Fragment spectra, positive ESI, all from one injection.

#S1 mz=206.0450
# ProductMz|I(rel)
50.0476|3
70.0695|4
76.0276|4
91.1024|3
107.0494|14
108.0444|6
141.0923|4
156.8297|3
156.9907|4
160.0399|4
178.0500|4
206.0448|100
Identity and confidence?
Likely formula C10H7NO4 ([M+H]+, ion C10H8NO4+). It comes off at 0.6 min.
Candidates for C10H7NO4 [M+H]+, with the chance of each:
  xanthurenic acid, O=C(O)c1cc(O)c2cccc(O)c2n1 (0.30)
  none of these (0.70)
Assigned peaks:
  206.0448 C10H8NO4+ precursor
  178.0500 C9H8NO3+ (CO lost)
  160.0399 C9H6NO2+ (CH2O2 lost)
  108.0444 C6H6NO+ (C4H2O3 lost)
  107.0494 C7H7O+ (C3HNO3 lost)

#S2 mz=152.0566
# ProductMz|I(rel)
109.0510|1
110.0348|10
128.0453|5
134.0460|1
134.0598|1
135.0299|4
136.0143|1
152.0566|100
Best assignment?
C5H5N5O, seen as [M+H]+. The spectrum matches guanine, [nH]1c(N)nc(=O)c2[nH]cnc12 (MSI level 2). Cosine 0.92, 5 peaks. It comes off at 0.4 min.
Assigned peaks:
  152.0566 C5H6N5O+ precursor
  135.0299 C5H3N4O+ (NH3 lost)
  134.0460 C5H4N5+ (H2O lost)
  110.0348 C4H4N3O+ (CH2N2 lost)
  109.0510 C4H5N4+ (HNCO lost)

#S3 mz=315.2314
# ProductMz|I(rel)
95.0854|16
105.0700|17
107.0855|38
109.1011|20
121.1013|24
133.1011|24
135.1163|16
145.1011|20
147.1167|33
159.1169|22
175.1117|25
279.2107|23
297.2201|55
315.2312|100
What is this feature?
Level 3: related to the [M+H-H2O]+ ion of 9-acetyl-17-hydroxy-10,14-dimethyl-20-oxahexacyclo[11.9.0.0<2,10>.0<4,9>.0<14, 19>.0<19,21>]docosane, CC(=O)C12CCCCC1CC1C3CC4OC45CC(O)CCC5(C)C3CCC12C, with -C4H6 (-54.0470 Da). Ion formula C21H31O2+. The scaffold is a hypothesis. It comes off at 4.0 min.
Assigned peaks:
  315.2312 C21H31O2+ precursor
  297.2201 C21H29O+ (H2O lost)
  279.2107 C21H27+ (2 H2O lost)
  159.1169 C12H15+
  147.1167 C11H15+
  145.1011 C11H13+
  135.1163 C10H15+
  133.1011 C10H13+
  121.1013 C9H13+
  109.1011 C8H13+
  107.0855 C8H11+
  105.0700 C8H9+
  95.0854 C7H11+

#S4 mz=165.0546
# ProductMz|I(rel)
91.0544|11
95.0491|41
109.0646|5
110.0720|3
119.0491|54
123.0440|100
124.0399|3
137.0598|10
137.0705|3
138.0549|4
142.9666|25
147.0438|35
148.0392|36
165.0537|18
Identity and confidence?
The ion is C9H9O3+. It comes off at 0.4 min.
Assigned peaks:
  165.0537 C9H9O3+ precursor
  147.0438 C9H7O2+ (H2O lost)
  137.0598 C8H9O2+ (CO lost)
  123.0440 C7H7O2+ (C2H2O lost)
  119.0491 C8H7O+ (CH2O2 lost)
  109.0646 C7H9O+ (C2O2 lost)
  95.0491 C6H7O+ (C3H2O2 lost)
  91.0544 C7H7+ (C2H2O3 lost)

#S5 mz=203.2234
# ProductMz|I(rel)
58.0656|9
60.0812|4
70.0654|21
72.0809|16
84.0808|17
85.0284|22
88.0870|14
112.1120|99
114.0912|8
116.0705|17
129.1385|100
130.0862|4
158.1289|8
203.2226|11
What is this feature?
Spermine, NCCCNCCCCNCCCN; C10H26N4, [M+H]+. No standard was run. Likely class: Organonitrogen compounds. It comes off at 0.2 min.
Candidates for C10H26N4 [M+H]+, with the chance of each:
  Spermine, NCCCNCCCCNCCCN (0.96)
  none of these (0.04)
Assigned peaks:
  203.2226 C10H27N4+ precursor
  129.1385 C7H17N2+ (piece *CCCCNCCCN)
  88.0870 C3H10N3+
  84.0808 C5H10N+
  72.0809 C4H10N+
  70.0654 C4H8N+
  60.0812 C3H10N+
  58.0656 C3H8N+

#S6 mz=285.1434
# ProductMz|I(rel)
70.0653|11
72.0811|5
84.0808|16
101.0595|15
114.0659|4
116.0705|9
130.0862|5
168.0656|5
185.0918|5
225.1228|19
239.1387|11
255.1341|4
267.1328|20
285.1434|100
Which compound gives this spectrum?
Likely formula C13H20N2O5 ([M+H]+, ion C13H21N2O5+). It comes off at 0.4 min.
Assigned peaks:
  285.1434 C13H21N2O5+ precursor
  267.1328 C13H19N2O4+ (H2O lost)
  255.1341 C12H19N2O4+ (CH2O lost)
  239.1387 C12H19N2O3+ (CH2O2 lost)
  225.1228 C11H17N2O3+ (C2H4O2 lost)
  185.0918 C8H13N2O3+
  168.0656 C8H10NO3+
  130.0862 C6H12NO2+
  116.0705 C5H10NO2+
  101.0595 C5H9O2+
  84.0808 C5H10N+
  72.0811 C4H10N+
  70.0653 C4H8N+

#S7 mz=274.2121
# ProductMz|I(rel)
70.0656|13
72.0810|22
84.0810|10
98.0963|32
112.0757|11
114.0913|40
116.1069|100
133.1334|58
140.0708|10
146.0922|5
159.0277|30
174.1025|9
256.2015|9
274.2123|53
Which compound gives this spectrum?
Ion formula probably C13H28N3O3+. It comes off at 0.4 min.
Assigned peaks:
  274.2123 C13H28N3O3+ precursor
  256.2015 C13H26N3O2+ (H2O lost)
  146.0922 C5H12N3O2+
  140.0708 C7H10NO2+
  133.1334 C6H17N2O+
  116.1069 C6H14NO+
  114.0913 C6H12NO+
  112.0757 C6H10NO+
  98.0963 C6H12N+
  84.0810 C5H10N+
  72.0810 C4H10N+
  70.0656 C4H8N+

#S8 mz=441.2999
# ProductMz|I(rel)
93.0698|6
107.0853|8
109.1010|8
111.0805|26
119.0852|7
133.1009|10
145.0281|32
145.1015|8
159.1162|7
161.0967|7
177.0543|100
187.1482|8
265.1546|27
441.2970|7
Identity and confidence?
The ion is C28H41O4+. It comes off at 3.9 min.
Assigned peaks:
  441.2970 C28H41O4+ precursor
  187.1482 C14H19+
  177.0543 C10H9O3+
  161.0967 C11H13O+
  159.1162 C12H15+
  145.1015 C11H13+
  145.0281 C9H5O2+
  133.1009 C10H13+
  119.0852 C9H11+
  111.0805 C7H11O+
  109.1010 C8H13+
  107.0853 C8H11+
  93.0698 C7H9+

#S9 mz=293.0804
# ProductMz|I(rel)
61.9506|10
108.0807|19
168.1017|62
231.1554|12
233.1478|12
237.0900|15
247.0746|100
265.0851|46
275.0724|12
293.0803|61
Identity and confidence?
The ion is C18H13O4+. Another ion of the same compound would help confirm this. It comes off at 3.2 min.
Assigned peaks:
  293.0803 C18H13O4+ precursor
  265.0851 C17H13O3+ (CO lost)
  247.0746 C17H11O2+ (CH2O2 lost)
  237.0900 C16H13O2+ (C2O2 lost)

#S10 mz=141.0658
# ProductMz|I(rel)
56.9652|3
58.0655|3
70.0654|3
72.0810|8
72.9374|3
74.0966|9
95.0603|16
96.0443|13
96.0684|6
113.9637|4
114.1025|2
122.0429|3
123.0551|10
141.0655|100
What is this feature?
Likely formula C6H8N2O2 ([M+H]+, ion C6H9N2O2+). It comes off at 0.3 min.
Candidates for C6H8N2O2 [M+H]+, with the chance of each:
  imidazole propionate, O=C(O)CCc1c[nH]cn1 (0.28)
  2-(1,2-dihydropyrazin-2-yl)acetic acid, O=C(O)CC1C=NC=CN1 (0.04)
  none of these (0.68)
Assigned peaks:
  141.0655 C6H9N2O2+ precursor
  123.0551 C6H7N2O+ (H2O lost)
  96.0443 C5H6NO+ (CH3NO lost)
  95.0603 C5H7N2+ (CH2O2 lost)
  70.0654 C4H8N+ (C2HNO2 lost)
  58.0655 C3H8N+ (C3HNO2 lost)

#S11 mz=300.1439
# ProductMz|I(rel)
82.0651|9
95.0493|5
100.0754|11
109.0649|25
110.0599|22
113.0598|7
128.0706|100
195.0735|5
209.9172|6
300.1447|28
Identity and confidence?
Ion formula probably C14H22NO6+. It comes off at 2.8 min.
Assigned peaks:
  300.1447 C14H22NO6+ precursor
  128.0706 C6H10NO2+
  113.0598 C6H9O2+
  110.0599 C6H8NO+
  109.0649 C7H9O+
  100.0754 C5H10NO+
  95.0493 C6H7O+
  82.0651 C5H8N+

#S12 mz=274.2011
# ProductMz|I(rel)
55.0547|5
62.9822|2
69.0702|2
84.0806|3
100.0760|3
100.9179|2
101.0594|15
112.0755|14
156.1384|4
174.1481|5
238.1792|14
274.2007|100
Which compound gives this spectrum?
The ion is C14H28NO4+. It comes off at 2.7 min.
Assigned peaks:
  274.2007 C14H28NO4+ precursor
  238.1792 C14H24NO2+ (2 H2O lost)
  174.1481 C9H20NO2+
  156.1384 C9H18NO+
  112.0755 C6H10NO+
  101.0594 C5H9O2+
  100.0760 C5H10NO+
  84.0806 C5H10N+
  69.0702 C5H9+
  55.0547 C4H7+

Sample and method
Source: Rattus
Instrument: Q Exactive
Preparation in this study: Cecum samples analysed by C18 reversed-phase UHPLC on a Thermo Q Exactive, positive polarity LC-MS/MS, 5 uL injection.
Material: cecum
Method: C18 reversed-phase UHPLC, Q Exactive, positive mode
Study: SEED - Rat Cecum
Accession: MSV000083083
